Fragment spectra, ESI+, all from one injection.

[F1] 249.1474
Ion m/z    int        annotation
249.1474   1000       C15H21O3+ precursor
189.1265   528        C13H17O+ (loss of C2H4O2)
231.1367   396        C15H19O2+ (loss of H2O)
189.0902   309        C12H13O2+ (loss of C3H8O)
171.1162   252        C13H15+ (loss of C2H6O3)
203.1425   248        C14H19O+ (loss of CH2O2)
231.1011   233
161.0956   210        C11H13O+ (loss of C4H8O2)
119.0850   180        C9H11+
213.1262   163        C15H17O+ (loss of 2 H2O)
185.1316   162        C14H17+ (loss of CH2O2 + H2O)
145.1005   154        C11H13+
175.0744   152        C11H11O2+ (loss of C4H10O)
147.1162   151        C11H15+
175.1109   141        C12H15O+ (loss of C3H6O2)
161.1320   133        C12H17+ (loss of C3H4O3)
203.1057   126        C13H15O2+ (loss of C2H6O)
159.1161   120        C12H15+ (loss of C3H6O3)
105.0694   118        C8H9+
107.0849   112        C8H11+
217.0854   109
143.0849   107        C11H11+
147.0798   105        C10H11O+
133.1006   98         C10H13+
157.1003   94         C12H13+ (loss of C3H8O3)
173.0955   92         C12H13O+ (loss of C3H8O2)
217.1218   92
131.0850   91         C10H11+
What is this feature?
[M+H]+ of C15H20O3. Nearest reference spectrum parthenolide, C=C1C(=O)OC2C1CCC(C)=CCCC1(C)OC21; the fit is partial, so an isomer is as likely. The spectrum does not separate it from Damsin (C=C1C(=O)OC2C1CCC(C)C1CCC(=O)C12C). It comes off at 440 s.

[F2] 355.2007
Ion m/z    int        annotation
355.2003   1000       C21H27N2O3+ precursor
144.0802   914        C10H10N+
212.1274   230        C11H18NO3+
224.1273   51         C12H18NO3+
194.1171   44         C11H16NO2+
277.1048   36
305.0997   30
Which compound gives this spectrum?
Formula C21H26N2O3, ion [M+H]+. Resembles Yohimbine (COC(=O)C1C(O)CCC2CN3CCc4c([nH]c5ccccc45)C3CC21) but not peak for peak; possibly an isomer. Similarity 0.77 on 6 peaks. It comes off at 293 s.

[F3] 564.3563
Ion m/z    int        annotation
89.0594    1000       C4H9O2+
133.0854   667        C6H13O3+
177.1114   178        C8H17O4+
87.0438    127        C4H7O2+
547.3306   64         C24H51O13+ (loss of NH3)
131.0697   43         C6H11O3+
Best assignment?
Level 2: dodecaethylene glycol | C24H50O13 | [M+NH4]+ | OCCOCCOCCOCCOCCOCCOCCOCCOCCOCCOCCOCCO. It comes off at 259 s.

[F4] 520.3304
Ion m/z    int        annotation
89.0594    1000       C4H9O2+
133.0853   711        C6H13O3+
177.1113   179        C8H17O4+
503.3051   94         C22H47O12+ (loss of NH3)
87.0438    92         C4H7O2+
221.1374   42         C10H21O5+
131.0698   38         C6H11O3+
Identity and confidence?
[M+NH4]+ of undecaethylene glycol (C22H46O12); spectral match. OCCOCCOCCOCCOCCOCCOCCOCCOCCOCCOCCO. It comes off at 247 s.

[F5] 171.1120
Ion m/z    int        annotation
129.1016   1000       C6H13N2O+ (loss of C2H2O)
171.1120   174        C8H15N2O2+ precursor
153.1016   104        C8H13N2O+ (loss of H2O)
84.0806    92         C5H10N+ (loss of C3H5NO2)
89.0706    58         C3H9N2O+ (loss of C5H6O)
112.0752   47         C6H10NO+ (loss of C2H5NO)
148.0178   39
88.9523    38
111.0435   32
What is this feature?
[M+H-H2O]+, C8H16N2O3, CC(O)=NC(CCCCN)C(=O)O, N-alpha-acetyllysine [level 2]. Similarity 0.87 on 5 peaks. It comes off at 94 s.

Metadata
Source given for the study: environmental samples
Acquired on: Q Exactive
Preparation in this study: Soil water solid phase extraction (PPL), eluted with methanol; reverse phase C18 LC-MS/MS, Q Exactive, positive electrospray.
Method: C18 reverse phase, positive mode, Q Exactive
Extract: solid phase extraction (PPL), methanol
Material: soil dissolved organic matter
Dataset: Soil DOM
Tags: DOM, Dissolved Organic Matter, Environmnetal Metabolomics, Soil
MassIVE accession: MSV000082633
